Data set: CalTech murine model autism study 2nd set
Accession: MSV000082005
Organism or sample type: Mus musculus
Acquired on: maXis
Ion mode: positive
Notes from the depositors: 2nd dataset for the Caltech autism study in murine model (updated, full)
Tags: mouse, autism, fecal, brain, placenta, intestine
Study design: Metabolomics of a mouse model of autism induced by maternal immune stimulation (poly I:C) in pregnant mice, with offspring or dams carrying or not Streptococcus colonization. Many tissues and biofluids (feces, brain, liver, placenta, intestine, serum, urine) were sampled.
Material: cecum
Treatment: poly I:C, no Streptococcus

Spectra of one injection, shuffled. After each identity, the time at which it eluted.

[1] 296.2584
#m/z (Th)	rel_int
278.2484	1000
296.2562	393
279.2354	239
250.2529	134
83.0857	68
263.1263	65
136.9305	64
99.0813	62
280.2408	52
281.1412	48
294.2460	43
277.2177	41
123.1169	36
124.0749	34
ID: The ion is C18H34NO2+. Retention 7.8 min.
Peak formulas, by exact mass: 83.0857: C6H11+ | 99.0813: C6H11O+ | 250.2529: C17H32N+ (CH2O2 lost) | 278.2484: C18H32NO+ (H2O lost) | 296.2562: C18H34NO2+ (precursor)

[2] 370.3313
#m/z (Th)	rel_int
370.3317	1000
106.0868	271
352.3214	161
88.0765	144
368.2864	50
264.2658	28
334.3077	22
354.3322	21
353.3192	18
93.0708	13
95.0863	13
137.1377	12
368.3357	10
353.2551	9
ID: The ion is C22H44NO3+. Retention 8.8 min.
Peak formulas, by exact mass: 88.0765: C4H10NO+ | 93.0708: C7H9+ | 95.0863: C7H11+ | 106.0868: C4H12NO2+ | 352.3214: C22H42NO2+ (H2O lost) | 370.3317: C22H44NO3+ (precursor)

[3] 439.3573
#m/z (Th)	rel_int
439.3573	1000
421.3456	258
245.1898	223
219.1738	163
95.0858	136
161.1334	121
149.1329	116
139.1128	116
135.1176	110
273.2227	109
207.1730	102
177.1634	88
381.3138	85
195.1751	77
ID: The ion is C30H47O2+. Retention 8.5 min.
Peak formulas, by exact mass: 95.0858: C7H11+ | 135.1176: C10H15+ | 149.1329: C11H17+ | 161.1334: C12H17+ | 177.1634: C13H21+ | 195.1751: C13H23O+ | 219.1738: C15H23O+ | 245.1898: C17H25O+ | 381.3138: C27H41O+ (C3H6O lost) | 421.3456: C30H45O+ (H2O lost) | 439.3573: C30H47O2+ (precursor)

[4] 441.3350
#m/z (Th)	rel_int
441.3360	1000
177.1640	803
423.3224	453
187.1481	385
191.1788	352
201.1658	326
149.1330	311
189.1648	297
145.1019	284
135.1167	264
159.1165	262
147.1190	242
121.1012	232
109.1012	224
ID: The ion is C29H45O3+. Retention 7.6 min.
Peak formulas, by exact mass: 109.1012: C8H13+ | 121.1012: C9H13+ | 135.1167: C10H15+ | 145.1019: C11H13+ | 149.1330: C11H17+ | 159.1165: C12H15+ | 177.1640: C13H21+ | 187.1481: C14H19+ | 191.1788: C14H23+ | 441.3360: C29H45O3+ (precursor)

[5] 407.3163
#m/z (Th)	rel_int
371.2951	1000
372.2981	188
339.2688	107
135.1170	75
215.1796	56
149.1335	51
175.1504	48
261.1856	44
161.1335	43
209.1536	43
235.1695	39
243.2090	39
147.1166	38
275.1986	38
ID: Level 3: C25H42O4 | [M+H]+ | Methyl Deoxycholate or isomer | COC(=O)CCC(C)C1CCC2C3CCC4CC(O)CCC4(C)C3CC(O)C12C. Class: Lipids and lipid-like molecules / Steroids and steroid derivatives. Retention 7.8 min.
Peak formulas, by exact mass: 135.1170: C10H15+ | 147.1166: C11H15+ | 149.1335: C11H17+ | 209.1536: C13H21O2+ | 215.1796: C16H23+ | 235.1695: C15H23O2+ | 261.1856: C17H25O2+ | 339.2688: C24H35O+ (CH8O3 lost) | 371.2951: C25H39O2+ (2 H2O lost)

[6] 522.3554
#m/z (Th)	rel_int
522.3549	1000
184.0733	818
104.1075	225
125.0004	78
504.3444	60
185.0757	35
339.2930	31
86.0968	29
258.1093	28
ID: lysophosphatidylcholine; LPC 18:1; C26H52NO7P; [M+H]+. Retention 7.5 min.
Peak formulas, by exact mass: 104.1075: C5H14NO+ | 125.0004: C2H6O4P+ | 184.0733: C5H15NO4P+ | 504.3444: C26H51NO6P+ (H2O lost) | 522.3549: C26H53NO7P+ (precursor)

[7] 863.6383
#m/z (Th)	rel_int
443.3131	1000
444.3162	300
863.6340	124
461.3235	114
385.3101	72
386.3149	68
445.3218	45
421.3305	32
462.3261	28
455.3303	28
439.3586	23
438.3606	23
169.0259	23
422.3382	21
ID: The ion is C52H88NaO8+. Class: Steroids and steroid derivatives. Retention 8.3 min.
Peak formulas, by exact mass: 385.3101: C26H41O2+ | 443.3131: C26H44NaO4+ | 461.3235: C26H46NaO5+ | 863.6340: C52H88NaO8+ (precursor)

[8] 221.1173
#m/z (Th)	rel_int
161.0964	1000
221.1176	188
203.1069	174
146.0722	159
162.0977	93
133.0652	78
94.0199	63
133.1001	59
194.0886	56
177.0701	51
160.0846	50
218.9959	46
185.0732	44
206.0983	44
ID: The ion is C13H17O3+. Retention 7.5 min.
Peak formulas, by exact mass: 133.0652: C9H9O+ (C4H8O2 lost) | 146.0722: C10H10O+• | 161.0964: C11H13O+ (C2H4O2 lost) | 203.1069: C13H15O2+ (H2O lost) | 221.1176: C13H17O3+ (precursor)

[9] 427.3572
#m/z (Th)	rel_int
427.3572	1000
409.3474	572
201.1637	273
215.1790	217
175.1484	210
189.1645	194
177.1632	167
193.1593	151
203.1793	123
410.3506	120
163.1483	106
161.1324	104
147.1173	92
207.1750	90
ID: The ion is C29H47O2+. Retention 9.6 min.
Peak formulas, by exact mass: 147.1173: C11H15+ | 161.1324: C12H17+ | 163.1483: C12H19+ | 175.1484: C13H19+ | 177.1632: C13H21+ | 189.1645: C14H21+ | 193.1593: C13H21O+ | 201.1637: C15H21+ | 203.1793: C15H23+ | 207.1750: C14H23O+ | 215.1790: C16H23+ | 409.3474: C29H45O+ (H2O lost) | 427.3572: C29H47O2+ (precursor)

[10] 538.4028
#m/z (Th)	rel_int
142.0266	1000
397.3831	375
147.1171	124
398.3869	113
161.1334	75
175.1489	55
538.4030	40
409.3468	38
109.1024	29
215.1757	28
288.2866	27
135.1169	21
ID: Ion C31H57NO4P+, likely [M+H]+ of C31H56NO4P; structure open. Class: Steroids and steroid derivatives. Retention 9.8 min.
Possible structures for C31H56NO4P [M+H]+ (probability): 0.30 CCC(CCC(C)C1CCC2C3CC=C4CC(OP(=O)(O)OCCN)CCC4(C)C3CCC12C)C(C)C | 0.70 other
Peak formulas, by exact mass: 142.0266: C2H9NO4P+ | 147.1171: C11H15+ | 161.1334: C12H17+ | 175.1489: C13H19+ | 397.3831: C29H49+ | 538.4030: C31H57NO4P+ (precursor)

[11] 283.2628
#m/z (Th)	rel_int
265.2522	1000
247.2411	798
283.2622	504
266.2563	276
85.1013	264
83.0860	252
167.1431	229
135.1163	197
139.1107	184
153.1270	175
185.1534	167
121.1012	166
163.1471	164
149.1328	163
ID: The ion is C18H35O2+. Retention 8.2 min.
Peak formulas, by exact mass: 83.0860: C6H11+ | 85.1013: C6H13+ | 121.1012: C9H13+ | 135.1163: C10H15+ | 139.1107: C9H15O+ | 149.1328: C11H17+ | 153.1270: C10H17O+ | 167.1431: C11H19O+ | 185.1534: C11H21O2+ (C7H14 lost) | 247.2411: C18H31+ (2 H2O lost) | 265.2522: C18H33O+ (H2O lost) | 283.2622: C18H35O2+ (precursor)

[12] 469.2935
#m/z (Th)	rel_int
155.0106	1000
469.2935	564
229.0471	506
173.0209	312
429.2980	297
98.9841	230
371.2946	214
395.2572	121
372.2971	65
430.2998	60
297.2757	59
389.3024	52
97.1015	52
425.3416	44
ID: [M+H]+ of LPG O-16:1, C22H45O8P. Retention 7.8 min.
Peak formulas, by exact mass: 97.1015: C7H13+ | 98.9841: H4O4P+ | 155.0106: C3H8O5P+ | 173.0209: C3H10O6P+ | 229.0471: C6H14O7P+ | 469.2935: C22H46O8P+ (precursor)

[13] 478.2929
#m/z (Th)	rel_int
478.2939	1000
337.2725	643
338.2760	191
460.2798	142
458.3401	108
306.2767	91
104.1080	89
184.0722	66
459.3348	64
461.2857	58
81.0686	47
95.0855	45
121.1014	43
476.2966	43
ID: The ion is C23H45NO7P+. Class: Glycerophospholipids. Retention 6.9 min.
Peak formulas, by exact mass: 95.0855: C7H11+ | 121.1014: C9H13+ | 184.0722: C9H12O4+• | 337.2725: C21H37O3+ | 478.2939: C23H45NO7P+ (precursor)

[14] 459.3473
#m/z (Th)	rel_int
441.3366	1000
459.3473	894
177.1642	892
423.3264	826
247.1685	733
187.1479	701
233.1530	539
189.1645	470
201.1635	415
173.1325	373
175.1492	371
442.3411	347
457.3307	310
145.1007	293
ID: Ion C29H47O4+, likely [M+H]+ of C29H46O4; structure open. Class: Prenol lipids. Retention 7.4 min.
Peak formulas, by exact mass: 145.1007: C11H13+ | 173.1325: C13H17+ | 177.1642: C13H21+ | 187.1479: C14H19+ | 189.1645: C14H21+ | 201.1635: C15H21+ | 233.1530: C15H21O2+ | 247.1685: C16H23O2+ | 423.3264: C29H43O2+ (2 H2O lost) | 441.3366: C29H45O3+ (H2O lost) | 459.3473: C29H47O4+ (precursor)

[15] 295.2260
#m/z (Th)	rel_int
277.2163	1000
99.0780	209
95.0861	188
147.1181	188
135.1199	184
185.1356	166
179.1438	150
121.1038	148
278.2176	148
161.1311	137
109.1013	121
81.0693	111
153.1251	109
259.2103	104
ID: The ion is C18H31O3+. Retention 7.5 min.
Peak formulas, by exact mass: 81.0693: C6H9+ | 95.0861: C7H11+ | 109.1013: C8H13+ | 179.1438: C12H19O+ | 277.2163: C18H29O2+ (H2O lost)

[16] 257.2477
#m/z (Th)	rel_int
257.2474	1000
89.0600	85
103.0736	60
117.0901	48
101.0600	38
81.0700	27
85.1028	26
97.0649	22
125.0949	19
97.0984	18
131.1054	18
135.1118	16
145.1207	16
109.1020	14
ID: The ion is C16H33O2+. Possibly formed in the source. Retention 10.0 min.
Peak formulas, by exact mass: 81.0700: C6H9+ | 97.0649: C6H9O+ | 101.0600: C5H9O2+ | 109.1020: C8H13+ | 117.0901: C6H13O2+ | 257.2474: C16H33O2+ (precursor)

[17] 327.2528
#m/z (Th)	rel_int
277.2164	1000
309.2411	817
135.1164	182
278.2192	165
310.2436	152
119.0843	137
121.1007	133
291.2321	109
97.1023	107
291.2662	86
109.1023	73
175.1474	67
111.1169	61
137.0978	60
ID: Ion C19H35O4+, likely [M+H]+ of C19H34O4; structure open. Retention 8.4 min.
Peak formulas, by exact mass: 111.1169: C8H15+ | 121.1007: C9H13+ | 135.1164: C10H15+ | 175.1474: C13H19+ | 277.2164: C18H29O2+ (CH6O2 lost) | 291.2321: C19H31O2+ (2 H2O lost)

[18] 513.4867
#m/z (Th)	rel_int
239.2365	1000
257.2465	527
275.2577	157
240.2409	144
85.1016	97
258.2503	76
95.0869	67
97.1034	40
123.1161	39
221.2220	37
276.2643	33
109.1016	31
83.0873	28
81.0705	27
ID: The ion is C32H65O4+. Class: Fatty Acyls. Retention 10.0 min.
Peak formulas, by exact mass: 85.1016: C6H13+ | 239.2365: C16H31O+ | 275.2577: C16H35O3+

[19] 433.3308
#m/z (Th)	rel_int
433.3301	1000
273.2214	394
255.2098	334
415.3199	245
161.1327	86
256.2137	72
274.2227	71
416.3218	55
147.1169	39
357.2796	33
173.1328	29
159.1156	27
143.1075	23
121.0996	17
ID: The ion is C27H45O4+. Retention 7.9 min.
Peak formulas, by exact mass: 143.1075: C8H15O2+ | 147.1169: C11H15+ | 161.1327: C12H17+ | 173.1328: C13H17+ | 255.2098: C19H27+ | 273.2214: C19H29O+ | 357.2796: C24H37O2+ (C3H8O2 lost) | 415.3199: C27H43O3+ (H2O lost) | 433.3301: C27H45O4+ (precursor)

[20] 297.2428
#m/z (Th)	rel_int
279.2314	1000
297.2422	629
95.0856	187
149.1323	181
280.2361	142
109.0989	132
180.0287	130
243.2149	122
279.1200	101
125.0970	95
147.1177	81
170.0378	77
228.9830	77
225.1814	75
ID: The ion is C18H33O3+. Retention 7.1 min.
Peak formulas, by exact mass: 95.0856: C7H11+ | 125.0970: C8H13O+ | 147.1177: C11H15+ | 149.1323: C11H17+ | 279.2314: C18H31O2+ (H2O lost) | 297.2422: C18H33O3+ (precursor)

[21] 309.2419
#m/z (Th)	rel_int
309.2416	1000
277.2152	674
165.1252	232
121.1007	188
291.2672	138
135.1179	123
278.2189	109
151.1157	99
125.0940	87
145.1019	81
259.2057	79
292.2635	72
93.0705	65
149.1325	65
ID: The ion is C19H33O3+. Retention 8.4 min.
Peak formulas, by exact mass: 93.0705: C7H9+ | 121.1007: C9H13+ | 145.1019: C11H13+ | 149.1325: C11H17+ | 259.2057: C18H27O+ (CH6O2 lost) | 277.2152: C18H29O2+ (CH4O lost) | 309.2416: C19H33O3+ (precursor)

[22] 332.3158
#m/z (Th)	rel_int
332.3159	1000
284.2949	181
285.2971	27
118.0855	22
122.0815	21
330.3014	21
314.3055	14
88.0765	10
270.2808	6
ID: Ion C19H42NO3+, likely [M+H]+ of C19H41NO3; structure open. Retention 6.9 min.
Possible structures for C19H41NO3 [M+H]+ (probability): 0.20 CCCCCCCCCCCCCCC[N+]([O-])(CCO)CCO (in silico) | 0.80 other
Peak formulas, by exact mass: 88.0765: C4H10NO+ | 118.0855: C5H12NO2+ | 122.0815: C4H12NO3+ | 284.2949: C18H38NO+ (CH4O2 lost) | 314.3055: C19H40NO2+ (H2O lost) | 332.3159: C19H42NO3+ (precursor)

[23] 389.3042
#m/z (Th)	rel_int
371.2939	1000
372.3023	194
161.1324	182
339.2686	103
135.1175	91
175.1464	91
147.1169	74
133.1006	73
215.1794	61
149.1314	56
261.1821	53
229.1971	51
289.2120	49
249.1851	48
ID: The ion is C25H41O3+. Class: Steroids and steroid derivatives. Retention 6.9 min.
Peak formulas, by exact mass: 133.1006: C10H13+ | 135.1175: C10H15+ | 147.1169: C11H15+ | 161.1324: C12H17+ | 215.1794: C16H23+ | 249.1851: C16H25O2+ | 339.2686: C24H35O+ (CH6O2 lost) | 371.2939: C25H39O2+ (H2O lost) | 372.3023: C25H40O2+•

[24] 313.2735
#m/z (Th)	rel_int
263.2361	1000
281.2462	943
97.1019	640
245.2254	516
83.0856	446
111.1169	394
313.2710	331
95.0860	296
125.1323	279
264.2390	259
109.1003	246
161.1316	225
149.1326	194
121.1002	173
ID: The ion is C19H37O3+. Retention 8.8 min.
Peak formulas, by exact mass: 83.0856: C6H11+ | 95.0860: C7H11+ | 97.1019: C7H13+ | 109.1003: C8H13+ | 111.1169: C8H15+ | 121.1002: C9H13+ | 125.1323: C9H17+ | 149.1326: C11H17+ | 161.1316: C12H17+ | 245.2254: C18H29+ (CH8O3 lost) | 263.2361: C18H31O+ (CH6O2 lost) | 313.2710: C19H37O3+ (precursor)

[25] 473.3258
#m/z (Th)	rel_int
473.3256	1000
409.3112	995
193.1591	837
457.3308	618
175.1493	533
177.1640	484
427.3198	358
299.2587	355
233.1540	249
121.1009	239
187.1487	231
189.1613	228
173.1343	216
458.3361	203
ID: Ion C29H45O5+, likely [M+H]+ of C29H44O5; structure open. Retention 6.9 min.
Peak formulas, by exact mass: 121.1009: C9H13+ | 177.1640: C13H21+ | 187.1487: C14H19+ | 193.1591: C13H21O+ | 233.1540: C15H21O2+ | 299.2587: C18H35O3+ | 409.3112: C28H41O2+ (CH2O2 + H2O lost) | 427.3198: C28H43O3+ (CH2O2 lost) | 473.3256: C29H45O5+ (precursor)
